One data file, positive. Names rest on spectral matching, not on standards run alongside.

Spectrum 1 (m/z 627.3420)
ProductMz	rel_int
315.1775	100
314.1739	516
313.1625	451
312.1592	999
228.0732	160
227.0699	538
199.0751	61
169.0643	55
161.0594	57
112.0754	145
Ion formula C38H47N2O6+; adduct and structure open. Eluted at 6.5 min.
Assigned peaks: 314.1739 C19H24NO3+; 312.1592 C19H22NO3+; 227.0699 C14H11O3+; 199.0751 C13H11O2+; 169.0643 C12H9O+; 161.0594 C10H9O2+; 112.0754 C6H10NO+

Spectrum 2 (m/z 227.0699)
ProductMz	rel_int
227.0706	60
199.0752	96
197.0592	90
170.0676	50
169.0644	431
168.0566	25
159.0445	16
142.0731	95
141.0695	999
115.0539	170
Ion formula C14H11O3+; adduct and structure open. Co-elutes with scan 1, which gives this ion as a fragment: possibly formed in the source. Eluted at 6.5 min.
Assigned peaks: 227.0706 C14H11O3+ (precursor); 199.0752 C13H11O2+ loss of CO; 197.0592 C13H9O2+ loss of CH2O; 169.0644 C12H9O+ loss of C2H2O2; 141.0695 C11H9+ loss of C3H2O3; 115.0539 C9H7+

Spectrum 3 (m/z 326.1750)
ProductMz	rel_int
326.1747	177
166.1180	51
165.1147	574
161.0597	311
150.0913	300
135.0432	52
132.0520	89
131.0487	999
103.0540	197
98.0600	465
Ion formula C20H24NO3+; adduct and structure open. Class: Benzodioxoles. Eluted at 6.6 min.
Assigned peaks: 326.1747 C20H24NO3+ (precursor); 165.1147 C10H15NO+•; 161.0597 C10H9O2+; 150.0913 C9H12NO+; 131.0487 C9H7O+; 103.0540 C8H7+; 98.0600 C5H8NO+

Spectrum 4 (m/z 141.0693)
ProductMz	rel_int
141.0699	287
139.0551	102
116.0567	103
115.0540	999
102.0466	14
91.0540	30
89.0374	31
Ion formula C11H9+; adduct and structure open. May be an in-source fragment. Eluted at 6.6 min.
Assigned peaks: 141.0699 C11H9+ (precursor); 115.0540 C9H7+ loss of C2H2

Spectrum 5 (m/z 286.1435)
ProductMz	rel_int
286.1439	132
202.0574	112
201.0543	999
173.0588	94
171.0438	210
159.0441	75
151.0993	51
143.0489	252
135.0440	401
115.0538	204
Neutral formula C17H19NO3 ([M+H]+); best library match Piperine, SMILES O=C(C=CC=Cc1ccc2c(c1)OCO2)N1CCCCC1. Eluted at 6.7 min.
Assigned peaks: 286.1439 C17H20NO3+ (precursor); 201.0543 C12H9O3+ (piece *C(=O)C=CC=Cc1ccc2c(c1)OCO2); 173.0588 C11H9O2+ (piece *C=CC=Cc1ccc2c(c1)OCO2); 171.0438 C11H7O2+; 159.0441 C10H7O2+; 143.0489 C10H7O+; 115.0538 C9H7+

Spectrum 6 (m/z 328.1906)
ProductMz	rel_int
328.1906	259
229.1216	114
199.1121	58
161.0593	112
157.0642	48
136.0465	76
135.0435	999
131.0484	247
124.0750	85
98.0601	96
Ion formula C20H26NO3+; adduct and structure open. Eluted at 6.8 min.
Assigned peaks: 328.1906 C20H26NO3+ (precursor); 229.1216 C15H17O2+ loss of C5H9NO; 199.1121 C14H15O+; 161.0593 C10H9O2+; 157.0642 C11H9O+; 131.0484 C9H7O+; 124.0750 C7H10NO+; 98.0601 C5H8NO+

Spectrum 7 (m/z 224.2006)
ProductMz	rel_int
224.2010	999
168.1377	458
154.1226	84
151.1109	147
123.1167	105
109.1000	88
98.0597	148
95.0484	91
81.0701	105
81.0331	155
Ion formula C14H26NO+; adduct and structure open. Class: Fatty Acyls. Eluted at 6.8 min.
Assigned peaks: 224.2010 C14H26NO+ (precursor); 168.1377 C10H18NO+ loss of C4H8; 154.1226 C9H16NO+ loss of C5H10; 151.1109 C10H15O+ loss of C4H11N; 123.1167 C9H15+; 109.1000 C8H13+; 98.0597 C5H8NO+; 95.0484 C6H7O+; 81.0701 C6H9+; 81.0331 C5H5O+

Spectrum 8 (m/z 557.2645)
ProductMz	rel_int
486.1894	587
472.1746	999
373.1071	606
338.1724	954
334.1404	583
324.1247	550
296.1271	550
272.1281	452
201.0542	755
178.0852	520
Likely formula C33H36N2O6 ([M+H]+, ion C33H37N2O6+). Eluted at 6.8 min.
Assigned peaks: 486.1894 C29H28NO6+ loss of C4H9N; 472.1746 C28H26NO6+ loss of C5H11N; 373.1071 C23H17O5+; 338.1724 C18H26O6+•; 334.1404 C18H22O6+•; 324.1247 C22H16N2O+•; 296.1271 C18H18NO3+; 272.1281 C16H18NO3+; 201.0542 C12H9O3+; 178.0852 C10H12NO2+

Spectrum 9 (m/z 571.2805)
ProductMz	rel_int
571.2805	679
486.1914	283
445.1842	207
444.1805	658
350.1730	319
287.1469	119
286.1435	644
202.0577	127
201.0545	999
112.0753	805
Ion formula C34H39N2O6+; adduct and structure open. Class: Benzodioxoles. Eluted at 6.8 min.
Assigned peaks: 571.2805 C34H39N2O6+ (precursor); 486.1914 C29H28NO6+ loss of C5H11N; 444.1805 C27H26NO5+; 350.1730 C22H24NO3+; 286.1435 C17H20NO3+; 201.0545 C12H9O3+; 112.0753 C6H10NO+

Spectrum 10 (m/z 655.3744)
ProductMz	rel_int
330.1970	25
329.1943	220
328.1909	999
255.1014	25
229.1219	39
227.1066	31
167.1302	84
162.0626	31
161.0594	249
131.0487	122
Ion formula C40H51N2O6+; adduct and structure open. Eluted at 6.8 min.
Assigned peaks: 328.1909 C20H26NO3+; 161.0594 C10H9O2+; 131.0487 C9H7O+

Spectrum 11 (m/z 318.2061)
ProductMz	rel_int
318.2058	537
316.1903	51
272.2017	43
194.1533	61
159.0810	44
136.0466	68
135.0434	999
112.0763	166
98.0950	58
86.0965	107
Ion formula C19H28NO3+; adduct and structure open. Class: Benzodioxoles. Eluted at 6.9 min.
Assigned peaks: 318.2058 C19H28NO3+ (precursor); 194.1533 C12H20NO+; 159.0810 C11H11O+; 112.0763 C6H10NO+; 86.0965 C5H12N+

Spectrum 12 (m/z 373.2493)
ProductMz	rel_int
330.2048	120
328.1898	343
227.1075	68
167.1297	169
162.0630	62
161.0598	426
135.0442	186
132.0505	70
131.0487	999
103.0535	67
Likely formula C22H32N2O3 ([M+H]+, ion C22H33N2O3+). Class: Benzodioxoles. Eluted at 6.9 min.
Assigned peaks: 330.2048 C20H28NO3+ loss of C2H5N; 328.1898 C20H26NO3+ loss of C2H7N; 161.0598 C10H9O2+; 131.0487 C9H7O+; 103.0535 C8H7+

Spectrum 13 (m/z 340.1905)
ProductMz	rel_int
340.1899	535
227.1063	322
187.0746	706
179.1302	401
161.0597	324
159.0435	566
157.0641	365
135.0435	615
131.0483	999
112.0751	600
Ion formula C21H26NO3+; adduct and structure open. Eluted at 7.0 min.
Assigned peaks: 340.1899 C21H26NO3+ (precursor); 227.1063 C15H15O2+; 187.0746 C12H11O2+; 179.1302 C11H17NO+•; 161.0597 C10H9O2+; 159.0435 C10H7O2+; 157.0641 C11H9O+; 131.0483 C9H7O+; 112.0751 C6H10NO+

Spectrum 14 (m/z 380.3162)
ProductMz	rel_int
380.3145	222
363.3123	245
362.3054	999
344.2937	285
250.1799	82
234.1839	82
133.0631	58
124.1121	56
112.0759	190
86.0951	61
Likely formula C23H41NO3 ([M+H]+, ion C23H42NO3+). Eluted at 7.0 min.
Assigned peaks: 380.3145 C23H42NO3+ (precursor); 363.3123 C23H41NO2+•; 362.3054 C23H40NO2+ loss of H2O; 344.2937 C23H38NO+ loss of 2 H2O; 250.1799 C15H24NO2+; 234.1839 C15H24NO+; 124.1121 C8H14N+; 112.0759 C6H10NO+

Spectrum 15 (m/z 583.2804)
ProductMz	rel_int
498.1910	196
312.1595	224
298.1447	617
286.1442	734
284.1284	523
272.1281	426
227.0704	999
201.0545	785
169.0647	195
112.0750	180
Likely formula C35H38N2O6 ([M+H]+, ion C35H39N2O6+). Eluted at 7.0 min.
Assigned peaks: 498.1910 C30H28NO6+ loss of C5H11N; 312.1595 C19H22NO3+; 298.1447 C21H18N2+•; 286.1442 C17H20NO3+; 284.1284 C17H18NO3+; 272.1281 C16H18NO3+; 227.0704 C14H11O3+; 201.0545 C12H9O3+; 169.0647 C12H9O+; 112.0750 C6H10NO+

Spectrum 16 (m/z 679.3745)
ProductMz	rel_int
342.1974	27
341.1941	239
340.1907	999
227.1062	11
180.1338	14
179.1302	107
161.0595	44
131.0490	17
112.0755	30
Ion formula C42H51N2O6+; adduct and structure open. Eluted at 7.0 min.
Assigned peaks: 340.1907 C21H26NO3+; 179.1302 C11H17NO+•; 161.0595 C10H9O2+

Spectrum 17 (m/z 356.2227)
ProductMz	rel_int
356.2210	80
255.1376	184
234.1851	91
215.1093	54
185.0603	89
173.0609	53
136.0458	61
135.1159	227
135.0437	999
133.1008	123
Ion formula C22H30NO3+; adduct and structure open. Class: Benzodioxoles. Eluted at 7.1 min.
Assigned peaks: 356.2210 C22H30NO3+ (precursor); 255.1376 C17H19O2+; 234.1851 C15H24NO+; 135.1159 C10H15+; 133.1008 C10H13+

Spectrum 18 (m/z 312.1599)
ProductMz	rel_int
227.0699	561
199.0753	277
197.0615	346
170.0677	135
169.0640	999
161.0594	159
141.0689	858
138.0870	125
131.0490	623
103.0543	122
Ion formula C19H22NO3+; adduct and structure open. Eluted at 7.1 min.
Assigned peaks: 227.0699 C14H11O3+ loss of C5H11N; 199.0753 C13H11O2+; 169.0640 C12H9O+; 161.0594 C10H9O2+; 141.0689 C11H9+; 131.0490 C9H7O+; 103.0543 C8H7+

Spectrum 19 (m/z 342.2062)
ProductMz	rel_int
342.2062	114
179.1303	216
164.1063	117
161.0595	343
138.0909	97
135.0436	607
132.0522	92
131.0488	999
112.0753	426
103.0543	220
Ion formula C21H28NO3+; adduct and structure open. Eluted at 7.1 min.
Assigned peaks: 342.2062 C21H28NO3+ (precursor); 179.1303 C11H17NO+•; 164.1063 C10H14NO+; 161.0595 C10H9O2+; 138.0909 C8H12NO+; 131.0488 C9H7O+; 112.0753 C6H10NO+; 103.0543 C8H7+

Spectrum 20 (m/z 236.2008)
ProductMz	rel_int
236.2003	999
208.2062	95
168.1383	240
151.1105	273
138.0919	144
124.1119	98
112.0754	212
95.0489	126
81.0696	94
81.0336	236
Ion formula C15H26NO+; adduct and structure open. Eluted at 7.1 min.
Assigned peaks: 236.2003 C15H26NO+ (precursor); 208.2062 C14H26N+ loss of CO; 168.1383 C10H18NO+ loss of C5H8; 151.1105 C10H15O+ loss of C5H11N; 138.0919 C8H12NO+ loss of C7H14; 124.1119 C8H14N+; 112.0754 C6H10NO+; 95.0489 C6H7O+; 81.0696 C6H9+; 81.0336 C5H5O+

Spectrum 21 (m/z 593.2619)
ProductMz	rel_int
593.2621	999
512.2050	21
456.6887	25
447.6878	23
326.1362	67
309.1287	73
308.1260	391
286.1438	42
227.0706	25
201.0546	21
Ion formula C34H38N2NaO6+; adduct and structure open. Eluted at 7.2 min.
Assigned peaks: 593.2621 C34H38N2NaO6+ (precursor); 326.1362 C17H21NNaO4+; 308.1260 C17H19NNaO3+; 286.1438 C17H20NO3+; 227.0706 C14H11O3+; 201.0546 C12H9O3+

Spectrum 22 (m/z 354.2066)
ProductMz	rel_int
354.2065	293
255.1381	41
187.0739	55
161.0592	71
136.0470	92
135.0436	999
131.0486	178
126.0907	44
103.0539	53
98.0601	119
Ion formula C22H28NO3+; adduct and structure open. Eluted at 7.3 min.
Assigned peaks: 354.2065 C22H28NO3+ (precursor); 255.1381 C17H19O2+ loss of C5H9NO; 161.0592 C10H9O2+; 131.0486 C9H7O+; 126.0907 C7H12NO+; 103.0539 C8H7+; 98.0601 C5H8NO+

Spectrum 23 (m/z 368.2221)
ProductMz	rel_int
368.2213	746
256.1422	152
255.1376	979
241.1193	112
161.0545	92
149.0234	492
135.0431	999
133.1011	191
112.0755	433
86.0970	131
Ion formula C23H30NO3+; adduct and structure open. Eluted at 7.3 min.
Assigned peaks: 368.2213 C23H30NO3+ (precursor); 255.1376 C17H19O2+; 149.0234 C8H5O3+; 133.1011 C10H13+; 112.0755 C6H10NO+; 86.0970 C5H12N+

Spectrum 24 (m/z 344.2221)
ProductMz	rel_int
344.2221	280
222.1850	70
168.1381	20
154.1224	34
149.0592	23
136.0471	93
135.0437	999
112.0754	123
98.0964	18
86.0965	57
Neutral formula C21H29NO3 ([M+H]+); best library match Piperolein B, SMILES O=C(CCCCCCC=Cc1ccc2c(c1)OCO2)N1CCCCC1. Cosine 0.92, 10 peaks. Eluted at 7.4 min.
Assigned peaks: 344.2221 C21H30NO3+ (precursor); 222.1850 C14H24NO+ (piece *C=CCCCCCCC(=O)N1CCCCC1); 154.1224 C9H16NO+ (piece *CCCC(=O)N1CCCCC1); 112.0754 C6H10NO+ (piece *C(=O)N1CCCCC1); 98.0964 C6H12N+; 86.0965 C5H12N+ (piece *N1CCCCC1)

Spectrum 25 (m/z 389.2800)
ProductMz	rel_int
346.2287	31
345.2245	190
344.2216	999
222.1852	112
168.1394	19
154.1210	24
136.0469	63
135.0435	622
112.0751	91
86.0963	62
Likely formula C23H33NO3 ([M+NH4]+, ion C23H37N2O3+). Eluted at 7.4 min.
Possible structures for C23H33NO3 [M+NH4]+ (probability): 11-(1,3-benzodioxol-5-yl)-1-piperidin-1-ylundec-10-en-1-one, O=C(CCCCCCCCC=Cc1ccc2c(c1)OCO2)N1CCCCC1 (in silico) (21%); none of these (79%)
Assigned peaks: 344.2216 C21H30NO3+ loss of C2H7N; 222.1852 C14H24NO+; 112.0751 C6H10NO+; 86.0963 C5H12N+

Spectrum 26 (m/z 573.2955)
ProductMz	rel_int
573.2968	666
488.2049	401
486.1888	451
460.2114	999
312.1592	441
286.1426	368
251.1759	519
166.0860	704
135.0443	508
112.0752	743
Likely formula C34H40N2O6 ([M+H]+, ion C34H41N2O6+). Eluted at 7.4 min.
Possible structures for C34H40N2O6 [M+H]+ (probability): O=C(C1C=CC(c2ccc3c(c2)OCO3)C(C(=O)N2CCCCC2)C1CCc1ccc2c(c1)OCO2)N1CCCCC1 (5%); O=C(C1C(C=Cc2ccc3c(c2)OCO3)C(CCc2ccc3c(c2)OCO3)C1C(=O)N1CCCCC1)N1CCCCC1 (in silico) (4%); O=C(C=CC1C(CCc2ccc3c(c2)OCO3)C(C(=O)N2CCCCC2)C1c1ccc2c(c1)OCO2)N1CCCCC1 (3%); none of these (88%)
Assigned peaks: 573.2968 C34H41N2O6+ (precursor); 488.2049 C29H30NO6+ loss of C5H11N; 486.1888 C29H28NO6+ loss of C5H13N; 460.2114 C28H30NO5+; 312.1592 C19H22NO3+; 286.1426 C17H20NO3+; 166.0860 C9H12NO2+; 112.0752 C6H10NO+

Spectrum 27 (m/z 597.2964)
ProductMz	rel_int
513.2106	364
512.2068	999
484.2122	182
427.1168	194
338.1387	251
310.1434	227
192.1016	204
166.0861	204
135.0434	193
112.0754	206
Likely formula C36H40N2O6 ([M+H]+, ion C36H41N2O6+). Eluted at 7.6 min.
Assigned peaks: 512.2068 C31H30NO6+ loss of C5H11N; 484.2122 C30H30NO5+; 427.1168 C26H19O6+; 338.1387 C20H20NO4+; 310.1434 C19H20NO3+; 192.1016 C11H14NO2+; 166.0861 C9H12NO2+; 112.0754 C6H10NO+

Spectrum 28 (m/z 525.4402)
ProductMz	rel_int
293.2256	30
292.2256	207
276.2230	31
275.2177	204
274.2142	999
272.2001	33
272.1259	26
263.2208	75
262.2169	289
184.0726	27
Ion formula C32H58N2NaO2+; adduct and structure open. Eluted at 7.6 min.
Assigned peaks: 292.2256 C18H30NO2+; 274.2142 C16H29NNaO+; 262.2169 C17H28NO+

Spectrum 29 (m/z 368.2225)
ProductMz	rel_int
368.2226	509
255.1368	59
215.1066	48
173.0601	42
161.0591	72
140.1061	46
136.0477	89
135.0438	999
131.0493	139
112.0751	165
Ion formula C23H30NO3+; adduct and structure open. Class: Benzodioxoles. Eluted at 7.7 min.
Assigned peaks: 368.2226 C23H30NO3+ (precursor); 255.1368 C17H19O2+; 215.1066 C14H15O2+; 173.0601 C11H9O2+; 161.0591 C10H9O2+; 140.1061 C8H14NO+; 131.0493 C9H7O+; 112.0751 C6H10NO+

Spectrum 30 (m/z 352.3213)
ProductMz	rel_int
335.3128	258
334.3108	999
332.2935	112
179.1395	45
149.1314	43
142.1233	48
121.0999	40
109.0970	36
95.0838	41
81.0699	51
Ion formula C22H42NO2+; adduct and structure open. Eluted at 7.7 min.
Assigned peaks: 334.3108 C22H40NO+ loss of H2O; 149.1314 C11H17+; 142.1233 C8H16NO+; 121.0999 C9H13+; 81.0699 C6H9+

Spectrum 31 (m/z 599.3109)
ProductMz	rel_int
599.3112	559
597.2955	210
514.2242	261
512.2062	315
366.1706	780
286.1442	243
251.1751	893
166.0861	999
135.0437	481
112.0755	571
Likely formula C36H42N2O6 ([M+H]+, ion C36H43N2O6+). Eluted at 7.7 min.
Possible structures for C36H42N2O6 [M+H]+ (probability): O=C(C1C(C=Cc2ccc3c(c2)OCO3)C(CCC=Cc2ccc3c(c2)OCO3)C1C(=O)N1CCCCC1)N1CCCCC1 (in silico) (11%); O=C(C1C=CC(c2ccc3c(c2)OCO3)C(CCC=Cc2ccc3c(c2)OCO3)C1C(=O)N1CCCCC1)N1CCCCC1 (in silico) (4%); none of these (85%)
Assigned peaks: 599.3112 C36H43N2O6+ (precursor); 512.2062 C31H30NO6+ loss of C5H13N; 366.1706 C22H24NO4+; 286.1442 C17H20NO3+; 251.1751 C14H23N2O2+; 166.0861 C9H12NO2+; 112.0755 C6H10NO+

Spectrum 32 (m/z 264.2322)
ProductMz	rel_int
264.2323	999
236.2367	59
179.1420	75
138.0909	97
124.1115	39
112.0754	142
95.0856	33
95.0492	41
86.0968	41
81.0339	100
Ion formula C17H30NO+; adduct and structure open. Eluted at 7.9 min.
Assigned peaks: 264.2323 C17H30NO+ (precursor); 236.2367 C16H30N+ loss of CO; 179.1420 C12H19O+ loss of C5H11N; 138.0909 C8H12NO+; 124.1115 C8H14N+; 112.0754 C6H10NO+; 95.0856 C7H11+; 95.0492 C6H7O+; 86.0968 C5H12N+; 81.0339 C5H5O+

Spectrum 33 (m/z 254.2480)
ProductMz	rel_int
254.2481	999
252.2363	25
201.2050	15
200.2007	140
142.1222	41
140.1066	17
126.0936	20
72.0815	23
Ion formula C16H32NO+; adduct and structure open. Eluted at 7.9 min.
Assigned peaks: 254.2481 C16H32NO+ (precursor); 200.2007 C12H26NO+ loss of C4H6; 142.1222 C8H16NO+; 140.1066 C8H14NO+; 72.0815 C4H10N+

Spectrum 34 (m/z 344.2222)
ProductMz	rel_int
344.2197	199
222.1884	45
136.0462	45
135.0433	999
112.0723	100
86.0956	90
[M+H]+, C21H29NO3, O=C(CCCCCCC=Cc1ccc2c(c1)OCO2)N1CCCCC1, Piperolein B [level 2] No standard was run, so an isomer is possible. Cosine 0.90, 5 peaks. Eluted at 8.0 min.
Assigned peaks: 344.2197 C21H30NO3+ (precursor); 86.0956 C5H12N+ (piece *N1CCCCC1)

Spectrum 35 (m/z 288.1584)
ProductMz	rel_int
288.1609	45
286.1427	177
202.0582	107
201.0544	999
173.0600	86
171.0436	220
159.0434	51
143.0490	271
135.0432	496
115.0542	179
Ion formula C17H22NO3+; adduct and structure open. Eluted at 8.0 min.
Assigned peaks: 288.1609 C17H22NO3+ (precursor); 201.0544 C12H9O3+ loss of C5H13N; 173.0600 C11H9O2+; 171.0436 C11H7O2+; 159.0434 C10H7O2+; 143.0490 C10H7O+; 115.0542 C9H7+

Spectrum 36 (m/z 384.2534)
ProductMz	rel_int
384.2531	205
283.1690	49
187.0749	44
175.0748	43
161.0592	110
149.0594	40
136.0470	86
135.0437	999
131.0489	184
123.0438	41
[M+H]+ of guineensine (C24H33NO3); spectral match. CC(C)CNC(=O)C=CC=CCCCCCCC=Cc1ccc2c(c1)OCO2 Branching and double-bond position are not determined by this spectrum. Eluted at 8.0 min.
Assigned peaks: 384.2531 C24H34NO3+ (precursor); 283.1690 C19H23O2+; 187.0749 C12H11O2+; 175.0748 C11H11O2+; 161.0592 C10H9O2+; 149.0594 C9H9O2+; 131.0489 C9H7O+; 123.0438 C7H7O2+

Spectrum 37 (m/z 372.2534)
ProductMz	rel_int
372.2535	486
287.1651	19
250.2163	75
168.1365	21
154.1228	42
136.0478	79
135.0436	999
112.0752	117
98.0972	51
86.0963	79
Likely formula C23H33NO3 ([M+H]+, ion C23H34NO3+). Eluted at 8.1 min.
Possible structures for C23H33NO3 [M+H]+ (probability): 11-(1,3-benzodioxol-5-yl)-1-piperidin-1-ylundec-10-en-1-one, O=C(CCCCCCCCC=Cc1ccc2c(c1)OCO2)N1CCCCC1 (in silico) (22%); none of these (78%)
Assigned peaks: 372.2535 C23H34NO3+ (precursor); 250.2163 C16H28NO+; 154.1228 C9H16NO+; 112.0752 C6H10NO+; 86.0963 C5H12N+

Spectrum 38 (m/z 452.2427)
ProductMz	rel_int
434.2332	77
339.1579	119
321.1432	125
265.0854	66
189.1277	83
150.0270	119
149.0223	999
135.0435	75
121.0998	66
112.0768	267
Ion formula C27H34NO5+; adduct and structure open. Eluted at 8.1 min.
Assigned peaks: 434.2332 C27H32NO4+ loss of H2O; 339.1579 C21H23O4+; 265.0854 C17H13O3+; 189.1277 C13H17O+; 149.0223 C8H5O3+

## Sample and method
Source given for the study: food metagenome
Instrument: maXis
Setting: solid material, frozen
Material: Black_pepper_dried
Food category: food_source_plant
Extract: ethanol-water (19:1)
Method: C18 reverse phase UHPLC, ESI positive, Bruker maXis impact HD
Title: GFOP - Food - Beverage - Data set 1
